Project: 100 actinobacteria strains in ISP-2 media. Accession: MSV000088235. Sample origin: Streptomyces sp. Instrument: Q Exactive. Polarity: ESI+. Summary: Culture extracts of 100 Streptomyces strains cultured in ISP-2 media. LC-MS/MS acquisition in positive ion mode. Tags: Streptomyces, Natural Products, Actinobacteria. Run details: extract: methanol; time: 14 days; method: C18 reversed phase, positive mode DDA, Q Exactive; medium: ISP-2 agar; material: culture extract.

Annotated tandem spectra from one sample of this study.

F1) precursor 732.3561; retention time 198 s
263.1389:100[C14H19N2O3+] 300.1188:51 562.2507:32[C26H36N5O9+] 350.1710:31 213.0869:26[C9H13N2O4+] 442.2294:23 544.2396:14[C26H34N5O8+] 185.0920:13[C8H13N2O3+] 332.1602:13 470.2247:9[C20H32N5O8+] 351.1658:9 264.1429:7 282.1087:7 357.1398:6 229.1544:5[C11H21N2O3+] 563.2535:5 157.0970:4[C7H13N2O2+] 230.1134:4[C9H16N3O4+]
Assignment: Ion C34H50N7O11+, likely [M+H]+ of C34H49N7O11; structure open. Estimated probability 0.97.

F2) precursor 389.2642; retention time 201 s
183.1490:100[C10H19N2O+] 219.1702:32[C10H23N2O3+] 141.1384:20[C8H17N2+] 201.1595:18[C10H21N2O2+] 353.2433:10[C19H33N2O4+] 109.1011:10[C8H13+] 371.2536:10[C19H35N2O5+] 311.2325:8[C17H31N2O3+] 124.1120:7[C8H14N+] 159.1491:6[C8H19N2O+] 184.1524:5 335.2327:4[C19H31N2O3+] 101.0710:4 285.2170:3 175.1439:3 209.1285:2 220.1738:2 127.0866:2
Assignment: Tentative composition C19H37N2O6+. Estimated probability 0.60.

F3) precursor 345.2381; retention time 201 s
175.1440:100[C8H19N2O2+] 285.2170:93[C15H29N2O3+] 157.1335:35[C8H17N2O+] 327.2275:29[C17H31N2O4+] 327.0974:11 286.2206:8 267.2064:6[C15H27N2O2+] 133.1335:6[C6H17N2O+] 345.2379:6[C17H33N2O5+ precursor] 176.1472:5 209.1283:4 303.2274:4 309.2167:4 115.1229:3 328.2317:3 125.0960:2 189.1117:2 309.0869:2
Assignment: Tentative composition C17H33N2O5+. Estimated probability 0.84.

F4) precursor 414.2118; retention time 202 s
128.0705:100[C6H10NO2+] 414.2121:31[C20H32NO8+ precursor] 368.2066:16[C19H30NO6+] 129.0739:3 350.1953:2 369.2097:2 226.1070:2 116.0705:1 244.1182:1 120.0807:1 154.0862:1 114.0549:1 284.1391:1 378.1909:1 397.1032:1
Assignment: Formula only (level 4): ion C20H32NO8+; adduct uncertain.

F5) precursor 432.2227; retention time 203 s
114.0550:100[C5H8NO2+] 432.2226:54[C20H34NO9+ precursor] 230.1023:48[C10H16NO5+] 414.2121:19[C20H32NO8+] 184.0968:13[C9H14NO3+] 368.2067:12[C19H30NO6+] 248.1128:11[C10H18NO6+] 212.0916:8[C10H14NO4+] 263.1389:6 166.0862:5[C9H12NO2+] 115.0583:4 199.1804:4 231.1053:4 415.2166:4 386.2175:4 350.1972:3 211.1077:2 116.0705:2
Assignment: Formula only (level 4): ion C20H34NO9+; adduct uncertain.

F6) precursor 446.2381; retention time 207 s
446.2381:100[C21H36NO9+ precursor] 244.1178:76[C11H18NO5+] 128.0705:67[C6H10NO2+] 226.1072:24[C11H16NO4+] 428.2276:20[C21H34NO8+] 262.1283:11[C11H20NO6+] 382.2221:9[C20H32NO6+] 198.1122:8[C10H16NO3+] 180.1017:5[C10H14NO2+] 245.1212:5 400.2326:4[C20H34NO7+] 429.2317:3 229.1546:3 129.0737:2 227.1106:2 326.2075:1 410.2159:1 383.2264:1
Assignment: Ion C21H36NO9+, likely [M+H]+ of C21H35NO9; structure open. Estimated probability 0.89.

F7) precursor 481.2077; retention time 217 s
120.0807:100[C8H10N+] 463.1973:98[C25H27N4O5+] 166.0863:94[C9H12NO2+] 270.1236:46[C15H16N3O2+] 316.1291:42[C16H18N3O4+] 130.0651:35[C9H8N+] 232.0968:32[C13H14NO3+] 186.0913:31[C12H12NO+] 188.0704:29[C11H10NO2+] 205.0972:23[C11H13N2O2+] 464.2032:16 445.1866:13[C25H25N4O4+] 298.1186:11[C16H16N3O3+] 391.1646:10[C23H23N2O4+] 132.0807:9[C9H10N+] 317.1135:7[C16H17N2O5+] 271.1078:7[C15H15N2O3+] 231.1129:7[C13H15N2O2+]
Assignment: Ion C25H29N4O6+, likely [M+H]+ of C25H28N4O6; structure open. Class: Carboxylic acids and derivatives. Estimated probability 0.99.
Possible structures for C25H28N4O6 [M+H]+ (probability): NC(CCC(=O)NC(Cc1ccccc1)C(=O)O)C(=O)NC(Cc1c[nH]c2ccccc12)C(=O)O (in silico) 11%; not listed 89%

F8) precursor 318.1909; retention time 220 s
144.1019:100[C7H14NO2+] 282.1698:17[C15H24NO4+] 162.1124:16[C7H16NO3+] 272.0915:8 175.0964:7[C8H15O4+] 145.1050:4 157.0859:4 111.0804:3 139.0753:2 283.1730:2 318.1910:2[C15H28NO6+ precursor] 242.0843:2 126.0913:1 300.1806:1 254.1176:1
Assignment: Ion C15H28NO6+, likely [M+H]+ of C15H27NO6; structure open. Estimated probability 0.76.
